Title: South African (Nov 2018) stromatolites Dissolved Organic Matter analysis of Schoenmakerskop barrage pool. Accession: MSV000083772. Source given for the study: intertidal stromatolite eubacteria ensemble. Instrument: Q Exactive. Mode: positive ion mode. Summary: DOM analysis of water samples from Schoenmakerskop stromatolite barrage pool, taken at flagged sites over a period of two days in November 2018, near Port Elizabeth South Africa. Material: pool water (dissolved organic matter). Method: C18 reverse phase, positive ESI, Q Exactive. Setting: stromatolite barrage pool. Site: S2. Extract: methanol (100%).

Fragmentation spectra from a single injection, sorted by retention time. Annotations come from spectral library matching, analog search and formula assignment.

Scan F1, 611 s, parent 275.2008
81.0700	16	C6H9+
91.0542	13	C7H7+
93.0699	14	C7H9+
95.0855	17	C7H11+
105.0699	27	C8H9+
107.0855	16	C8H11+
109.0648	10	C7H9O+
109.1012	12	C8H13+
119.0855	30	C9H11+
121.1011	14
131.0855	12	C10H11+
133.1011	26	C10H13+
135.1167	9	C10H15+
137.0960	10	C9H13O+
145.1012	19	C11H13+
147.1167	38	C11H15+
157.1012	9	C12H13+
159.1169	25	C12H15+
161.1325	11	C12H17+
171.1167	10	C13H15+
173.1325	14	C13H17+
189.1272	12	C13H17O+ loss of C5H10O
197.1324	9	C15H17+ loss of C3H10O2
201.1272	8	C14H17O+ loss of C4H10O
215.1431	11	C15H19O+ loss of C3H8O
217.1586	10	C15H21O+ loss of C3H6O
257.1900	23	C18H25O+ loss of H2O
275.2007	100	precursor
Which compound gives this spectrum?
The ion is C18H27O2+. Likely class: Fatty Acyls.

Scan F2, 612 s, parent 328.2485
81.0700	12	C6H9+
83.0856	6	C6H11+
93.0701	7	C7H9+
95.0855	14	C7H11+
97.1012	6	C7H13+
107.0856	9	C8H11+
109.1012	7	C8H13+
111.0802	4	C7H11O+
119.0856	5	C9H11+
121.1011	7
123.0806	4	C8H11O+
123.1168	5	C9H15+
125.0961	18	C8H13O+
128.0705	8
130.0863	100
133.1010	4	C10H13+
135.1166	5	C10H15+
151.1115	4	C10H15O+
172.1330	6	C9H18NO2+
250.2164	11	C16H28NO+ loss of C2H6O3
268.2272	5	C16H30NO2+ loss of C2H4O2
275.2007	4	C18H27O2+ loss of 2 H2O + NH3
279.1961	5	C17H27O3+ loss of CH7NO
279.2320	8
293.2112	6	C18H29O3+ loss of H2O + NH3
296.2588	5
310.2379	46	C18H32NO3+ loss of H2O
328.2478	13	precursor
What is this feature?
The ion is C18H34NO4+.

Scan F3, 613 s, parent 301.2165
81.0700	16	C6H9+
91.0542	29	C7H7+
93.0699	14	C7H9+
95.0856	26	C7H11+
105.0698	9	C8H9+
107.0855	13	C8H11+
109.1012	34	C8H13+
119.0856	13	C9H11+
121.1011	15
131.0855	9	C10H11+
133.1012	14	C10H13+
135.0804	51	C9H11O+
145.1012	12	C11H13+
147.1168	10	C11H15+
149.0961	12	C10H13O+
157.1012	10	C12H13+
159.1169	11	C12H15+
161.0961	20	C11H13O+
171.1168	9	C13H15+
173.1325	10	C13H17+
175.1118	43	C12H15O+
187.1118	8	C13H15O+
189.1274	21	C13H17O+
217.1233	21
217.1586	43	C15H21O+ loss of C5H8O
255.2108	8	C19H27+ loss of CH2O2
283.2056	20	C20H27O+ loss of H2O
301.2164	100	precursor
Identity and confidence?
The ion is C20H29O2+.

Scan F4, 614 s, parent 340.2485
81.0700	9	C6H9+
93.0699	3
95.0855	10	C7H11+
107.0855	3
109.1012	7	C8H13+
119.0854	3
121.1012	3
128.0706	16	C6H10NO2+
130.0863	100	C6H12NO2+
133.1012	3
135.1167	3
140.0705	7	C7H10NO2+
151.1481	2
165.1273	4
175.1480	3
193.1586	5	C13H21O+
198.1122	2
200.0915	4
207.1015	3
231.1382	3
239.1277	7	C13H19O4+
262.2165	7	C17H28NO+ loss of C2H6O3
280.2271	5	C17H30NO2+ loss of C2H4O2
291.1593	5
305.2472	3
322.2379	34	C19H32NO3+ loss of H2O
323.1862	4
340.2479	11	precursor
What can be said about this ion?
Likely formula C19H33NO4 ([M+H]+, ion C19H34NO4+). Likely class: Carboxylic acids and derivatives.

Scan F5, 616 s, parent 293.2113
79.0544	27	C6H7+
81.0700	29	C6H9+
91.0542	18	C7H7+
93.0699	32	C7H9+
95.0855	30	C7H11+
97.0648	19	C6H9O+
105.0699	34	C8H9+
107.0855	68	C8H11+
109.1012	28	C8H13+
111.0805	24	C7H11O+
119.0855	30	C9H11+
121.1012	30
125.0961	19	C8H13O+
131.0855	17	C10H11+
133.1012	33	C10H13+
135.0804	17	C9H11O+
145.1011	28	C11H13+
147.1167	30	C11H15+
149.0961	24	C10H13O+
159.1170	19	C12H15+
163.0753	20	C10H11O2+
191.1066	23	C12H15O2+
209.1171	33	C12H17O3+ loss of C6H12
219.1015	22
237.1121	68
261.1489	17
275.2006	100	C18H27O2+ loss of H2O
293.2110	44	precursor
What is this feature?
The ion is C18H29O3+. Likely class: Fatty Acyls.

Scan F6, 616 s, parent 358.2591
79.0544	2
81.0700	6	C6H9+
83.0856	2
86.0965	100	C5H12N+
88.0393	6	C3H6NO2+
93.0698	4	C7H9+
95.0855	6	C7H11+
97.0648	2
107.0491	1
107.0854	3
109.1011	2
121.1011	2
135.1167	1
137.1323	1
144.1018	6	C7H14NO2+
146.1174	22	C7H16NO2+
149.1324	13	C11H17+
167.1429	6	C11H19O+
172.0967	2
177.1273	3
185.1534	2
194.1538	6	C12H20NO+
212.1643	3
262.2164	2
280.2270	5	C17H30NO2+ loss of C2H6O3
298.2376	57	C17H32NO3+ loss of C2H4O2
326.2325	3
358.2588	3	precursor
What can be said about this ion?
The ion is C19H36NO5+. Likely class: Carboxylic acids and derivatives.

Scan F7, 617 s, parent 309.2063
81.0700	11	C6H9+
83.0856	14	C6H11+
85.0285	14	C4H5O2+
87.0441	11	C4H7O2+
95.0855	16	C7H11+
109.1012	10	C8H13+
115.0389	100	C5H7O3+
119.0855	13	C9H11+
121.1011	11
133.1011	26	C10H13+
137.0596	23	C8H9O2+
147.1167	14	C11H15+
151.1117	12	C10H15O+
153.0545	10	C8H9O3+
165.0546	33	C9H9O3+
175.1117	26	C12H15O+
179.1065	22	C11H15O2+
193.1222	63	C12H17O2+
197.0805	12	C10H13O4+
203.1066	10
221.1172	76	C13H17O3+ loss of C5H12O
235.1693	23	C15H23O2+ loss of C3H6O2
249.1848	16	C16H25O2+ loss of C2H4O2
253.1434	36	C14H21O4+ loss of C4H8
277.1798	10	C17H25O3+ loss of CH4O
281.2111	32	C17H29O3+ loss of CO
291.1959	20	C18H27O3+ loss of H2O
309.2060	13	precursor
Identity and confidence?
The ion is C18H29O4+.

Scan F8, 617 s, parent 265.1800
81.0700	4	C6H9+
91.0542	3
93.0698	4	C7H9+
95.0855	6	C7H11+
105.0699	4	C8H9+
107.0855	6	C8H11+
109.1012	4	C8H13+
117.0698	3
119.0855	5	C9H11+
121.1011	6
131.0855	21	C10H11+
133.1011	5	C10H13+
145.1011	21	C11H13+
147.1168	5	C11H15+
149.0961	4	C10H13O+
159.1168	17	C12H15+
173.1325	8	C13H17+ loss of C3H8O3
177.0909	21	C11H13O2+ loss of C5H12O
187.1480	29	C14H19+ loss of C2H6O3
189.1637	7	C14H21+ loss of C2H4O3
191.1065	4
205.1587	16	C14H21O+ loss of C2H4O2
209.1167	2
229.1018	3
229.1952	14
233.1536	100	C15H21O2+ loss of CH4O
247.2056	6
265.1800	17	precursor
What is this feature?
The ion is C16H25O3+.

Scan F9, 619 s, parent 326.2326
81.0700	2
85.0285	12	C4H5O2+
87.0442	6	C4H7O2+
95.0856	2
109.1012	2
115.0390	100	C5H7O3+
121.1012	2
133.1012	4	C10H13+
137.0597	2
147.1167	3
161.0961	3
165.0544	2
175.1118	12	C12H15O+
177.1274	6	C12H17O+
179.1066	2
193.1223	10	C12H17O2+
197.0805	2
203.1066	9
207.1382	2
209.1535	3
217.1590	2
221.1174	54
231.1743	2
235.1328	4
253.1435	20	C14H21O4+ loss of C4H11N
259.1695	6	C17H23O2+ loss of CH9NO2
277.1798	7	C17H25O3+ loss of CH7NO
309.2061	54	C18H29O4+ loss of NH3
Which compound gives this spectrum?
Tentative composition C18H32NO4+.

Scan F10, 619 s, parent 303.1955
81.0700	55	C6H9+
93.0699	45	C7H9+
95.0492	24	C6H7O+
95.0855	57	C7H11+
105.0699	37	C8H9+
107.0855	48	C8H11+
109.0648	28	C7H9O+
109.1012	100	C8H13+
119.0855	54	C9H11+
121.1012	66
123.1169	25	C9H15+
131.0854	25	C10H11+
133.1011	57	C10H13+
135.0804	31	C9H11O+
135.1168	23	C10H15+
145.1012	37	C11H13+
147.1168	47	C11H15+
151.1118	32	C10H15O+
157.1013	25	C12H13+
159.1167	44	C12H15+
161.0963	25	C11H13O+
171.1168	24	C13H15+
173.1325	38	C13H17+
177.0910	25	C11H13O2+
271.1693	43	C18H23O2+ loss of CH4O
285.1853	34	C19H25O2+ loss of H2O
285.2212	62
303.1952	86	precursor
Which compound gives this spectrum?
The ion is C19H27O3+.

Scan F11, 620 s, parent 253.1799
81.0701	26	C6H9+
93.0699	18	C7H9+
95.0856	41	C7H11+
105.0699	16	C8H9+
107.0854	23	C8H11+
109.0648	35	C7H9O+
109.1012	29	C8H13+
111.0804	20	C7H11O+
119.0855	25	C9H11+
123.0804	55	C8H11O+
123.1168	18	C9H15+
129.0545	23	C6H9O3+
133.1012	16	C10H13+
137.0597	51	C8H9O2+
137.0962	18	C9H13O+
139.0753	23	C8H11O2+
147.1168	17	C11H15+
151.0754	97	C9H11O2+
153.0911	20	C9H13O2+
161.1325	25	C12H17+ loss of C3H8O3
165.0911	19	C10H13O2+ loss of C5H12O
175.1481	19	C13H19+ loss of C2H6O3
193.1586	41	C13H21O+ loss of C2H4O2
203.1434	18	C14H19O+ loss of CH6O2
221.0964	19
221.1537	100	C14H21O2+ loss of CH4O
235.1691	23	C15H23O2+ loss of H2O
253.1799	68	precursor
Identity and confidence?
The ion is C15H25O3+.

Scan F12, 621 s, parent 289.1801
81.0700	27	C6H9+
85.0648	18	C5H9O+
93.0700	19	C7H9+
95.0855	32	C7H11+
105.0698	27	C8H9+
107.0855	29	C8H11+
109.0648	16	C7H9O+
109.1012	22	C8H13+
119.0855	37	C9H11+
121.1012	22
133.1011	24	C10H13+
135.0804	19	C9H11O+
145.1011	22	C11H13+
147.1168	23	C11H15+
149.0961	15	C10H13O+
151.1117	17	C10H15O+
159.1168	21	C12H15+
163.1118	15	C11H15O+
187.1118	15	C13H15O+
191.1067	24	C12H15O2+ loss of C6H10O
205.1225	19	C13H17O2+ loss of C5H8O
213.1272	19	C15H17O+ loss of C3H8O2
229.1588	26	C16H21O+ loss of C2H4O2
231.1381	16	C15H19O2+ loss of C3H6O
261.1851	18	C17H25O2+ loss of CO
271.1692	77	C18H23O2+ loss of H2O
271.2053	33
289.1797	100	precursor
Which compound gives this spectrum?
The ion is C18H25O3+.

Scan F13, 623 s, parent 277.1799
105.0699	1
121.0648	2
133.0648	1
133.1012	2
135.0804	3
137.0596	4
147.0804	1
161.0603	4
161.0961	100	C11H13O+
163.0753	7	C10H11O2+
165.0546	34	C9H9O3+
175.1117	27	C12H15O+
177.1274	1
179.1066	22	C11H15O2+ loss of C6H10O
191.1429	4
193.1223	1
203.1065	70	C13H15O2+ loss of C4H10O
217.1584	2
219.1380	8	C14H19O2+ loss of C3H6O
221.1173	75	C13H17O3+ loss of C4H8
277.1797	3	precursor
Best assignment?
The ion is C17H25O3+.
Ranked candidates for C17H24O3 [M+H]+: CC(C)(C)C1=CC(=CC(=O)CO)C=C(C(C)(C)C)C1=O, p=10%; something else, p=90%

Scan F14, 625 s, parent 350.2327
81.0700	28	C6H9+
83.0856	29	C6H11+
85.0648	64	C5H9O+
93.0699	20	C7H9+
95.0491	55	C6H7O+
95.0854	29	C7H11+
105.0698	25	C8H9+
107.0855	71	C8H11+
109.0648	42	C7H9O+
109.1011	38	C8H13+
119.0854	26	C9H11+
121.1010	26
123.0804	28	C8H11O+
123.1167	21	C9H15+
131.0855	20	C10H11+
133.1011	23	C10H13+
135.0803	45	C9H11O+
137.0596	20	C8H9O2+
145.1012	33	C11H13+
147.1168	35	C11H15+
157.1013	17	C12H13+
159.1168	19	C12H15+
165.1273	100	C11H17O+
173.0959	19	C12H13O+
187.1117	17	C13H15O+
191.1429	21	C13H19O+
299.2005	33
315.1952	23	C20H27O3+ loss of H2O + NH3
What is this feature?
Likely formula C20H28O4 ([M+NH4]+, ion C20H32NO4+).

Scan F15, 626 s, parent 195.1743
79.0543	2	C6H7+
81.0700	4	C6H9+
83.0492	11	C5H7O+
83.0856	2	C6H11+
85.0649	1
85.1013	1
89.0598	1
91.0541	1
93.0699	5	C7H9+
95.0491	2	C6H7O+
95.0855	5	C7H11+
97.0648	28	C6H9O+ loss of C7H14
97.1011	1
99.0803	1
107.0854	5	C8H11+ loss of C5H12O
109.1011	2	C8H13+ loss of C5H10O
111.0804	15	C7H11O+ loss of C6H12
121.1011	4
123.1165	1
125.0960	4	C8H13O+ loss of C5H10
135.1168	2	C10H15+ loss of C3H8O
137.1321	1
139.1116	2	C9H15O+ loss of C4H8
151.1480	1
153.1274	1
167.0702	2
177.1637	1	C13H21+ loss of H2O
195.1742	100	precursor
Best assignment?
The ion is C13H23O+.

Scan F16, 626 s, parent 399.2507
83.0856	27	C6H11+
89.0597	1
98.9841	19	H4O4P+
101.0961	39	C6H13O+
124.9997	7	C2H6O4P+
143.0103	18	C2H8O5P+
199.0728	100	C6H16O5P+
225.0886	2	C8H18O5P+
243.0993	3	C8H20O6P+
299.1617	38	C12H28O6P+
399.2505	6	precursor
Which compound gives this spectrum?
[M+H]+, C18H39O7P, O(CCOCCCC)P(=O)(OCCOCCCC)OCCOCCCC, Tri(butoxyethyl)phosphate [level 2]. Class: Organic acids and derivatives > Organic phosphoric acids and derivatives.

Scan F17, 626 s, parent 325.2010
81.0700	10	C6H9+
83.0856	6	C6H11+
93.0699	6	C7H9+
95.0855	12	C7H11+
97.1011	5	C7H13+
101.0597	76	C5H9O2+
107.0856	10	C8H11+
109.0648	16	C7H9O+
109.1011	16	C8H13+
119.0853	5	C9H11+
121.1012	8
123.1168	7	C9H15+
125.0961	6	C8H13O+
127.0388	5	C6H7O3+
129.0545	100	C6H9O3+
133.1010	5	C10H13+
135.1169	6	C10H15+
145.1011	5	C11H13+
165.1274	8	C11H17O+
191.1064	9	C12H15O2+
209.1168	8	C12H17O3+
233.1535	41	C15H21O2+ loss of C3H8O3
237.1115	16	C13H17O4+ loss of C5H12O
261.1485	62	C16H21O3+ loss of C2H8O2
265.1806	7	C16H25O3+ loss of C2H4O2
275.2005	5
293.1747	14	C17H25O4+ loss of CH4O
293.2108	7
Identity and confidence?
The ion is C18H29O5+.

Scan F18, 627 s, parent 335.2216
81.0700	19	C6H9+
93.0699	17	C7H9+
95.0855	16	C7H11+
97.0648	9	C6H9O+
107.0855	22	C8H11+
109.0648	8	C7H9O+
109.1012	13	C8H13+
111.0804	9	C7H11O+
119.0854	11	C9H11+
121.1011	12
133.1009	9	C10H13+
135.0802	8	C9H11O+
135.1167	30	C10H15+
137.0960	12	C9H13O+
145.1011	9	C11H13+
149.0960	18	C10H13O+
153.1274	12	C10H17O+
159.1166	8	C12H15+
163.0753	82	C10H11O2+
175.1117	22	C12H15O+
217.1436	12	C11H21O4+
257.1900	11	C18H25O+ loss of C2H6O3
261.1848	23	C17H25O2+ loss of C3H6O2
285.1849	9	C19H25O2+ loss of CH6O2
289.2159	17	C19H29O2+ loss of CH2O2
303.1957	22	C19H27O3+ loss of CH4O
317.2111	100	C20H29O3+ loss of H2O
335.2219	36	precursor
Identity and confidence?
Likely formula C20H30O4 ([M+H]+, ion C20H31O4+).

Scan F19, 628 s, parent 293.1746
81.0700	3	C6H9+
85.0648	15	C5H9O+
95.0854	3	C7H11+
97.0647	3	C6H9O+
107.0855	5	C8H11+
109.1011	3	C8H13+
111.0439	4	C6H7O2+
121.1010	3
133.1010	2	C10H13+
145.1011	3	C11H13+
149.0960	4	C10H13O+
149.1324	4	C11H17+
153.0545	5	C8H9O3+
159.0804	3	C11H11O+
163.1117	3	C11H15O+
173.0959	3	C12H13O+
177.0909	3	C11H13O2+
181.0493	15	C9H9O4+
191.1065	9	C12H15O2+
195.1014	3	C11H15O3+ loss of C6H10O
209.1170	19	C12H17O3+ loss of C5H8O
219.1015	7	C13H15O3+ loss of C4H10O
233.1537	3	C15H21O2+ loss of C2H4O2
237.1120	58	C13H17O4+ loss of C4H8
251.1275	6	C14H19O4+ loss of C3H6
261.1846	3
275.2003	5
293.1748	100	precursor
Which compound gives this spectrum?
The ion is C17H25O4+.

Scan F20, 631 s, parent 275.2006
81.0700	22	C6H9+
83.0492	16	C5H7O+
91.0542	23	C7H7+
93.0699	19	C7H9+
95.0855	23	C7H11+
99.0440	87	C5H7O2+
105.0699	47	C8H9+
107.0855	21	C8H11+
109.1012	15	C8H13+
111.0804	16	C7H11O+
119.0854	40	C9H11+
121.1010	19
131.0855	17	C10H11+
133.1011	44	C10H13+
135.0803	17	C9H11O+
145.1012	21	C11H13+
147.1167	39	C11H15+
149.0961	17	C10H13O+
157.1011	19	C12H13+
159.1168	23	C12H15+
171.1168	11	C13H15+
173.1325	17	C13H17+
191.1429	53	C13H19O+ loss of C5H8O
197.1324	14	C15H17+ loss of C3H10O2
199.1479	14	C15H19+ loss of C3H8O2
201.1270	12	C14H17O+ loss of C4H10O
257.1898	27	C18H25O+ loss of H2O
275.2003	100	precursor
Which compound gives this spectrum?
The ion is C18H27O2+. Likely class: Fatty Acyls.

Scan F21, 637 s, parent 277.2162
81.0701	19	C6H9+
85.0649	9	C5H9O+
93.0699	22	C7H9+
95.0855	37	C7H11+
105.0700	14	C8H9+
107.0855	27	C8H11+
109.0649	9	C7H9O+
109.1012	32	C8H13+
113.0961	14	C7H13O+
119.0855	17	C9H11+
121.1011	29
123.1167	10	C9H15+
125.0961	15	C8H13O+
133.1011	18	C10H13+
135.1168	17	C10H15+
137.0960	9	C9H13O+
145.1011	15	C11H13+
147.1168	18	C11H15+
149.0961	15	C10H13O+
149.1327	10	C11H17+
151.1118	12	C10H15O+
159.1168	12	C12H15+
161.1324	13	C12H17+
185.1328	9
201.1637	21	C15H21+ loss of C3H8O2
241.1951	15	C18H25+ loss of 2 H2O
259.2057	26	C18H27O+ loss of H2O
277.2161	100	precursor
What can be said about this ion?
The ion is C18H29O2+.

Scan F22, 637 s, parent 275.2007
81.0700	16	C6H9+
91.0542	21	C7H7+
93.0699	15	C7H9+
95.0855	27	C7H11+
99.0440	22	C5H7O2+
105.0698	45	C8H9+
107.0855	17	C8H11+
109.1011	14	C8H13+
119.0855	41	C9H11+
121.1011	30
123.1167	11	C9H15+
131.0856	13	C10H11+
133.1010	25	C10H13+
135.1167	9	C10H15+
145.1011	17	C11H13+
147.1167	48	C11H15+
149.0959	11	C10H13O+
157.1010	9	C12H13+
159.1168	23	C12H15+
161.1324	11	C12H17+
173.1326	17	C13H17+
201.1271	9	C14H17O+ loss of C4H10O
205.1221	8	C13H17O2+ loss of C5H10
217.1591	14	C15H21O+ loss of C3H6O
219.1379	9	C14H19O2+ loss of C4H8
229.1950	9	C17H25+ loss of CH2O2
257.1900	21	C18H25O+ loss of H2O
275.2003	100	precursor
What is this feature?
The ion is C18H27O2+. Likely class: Fatty Acyls.
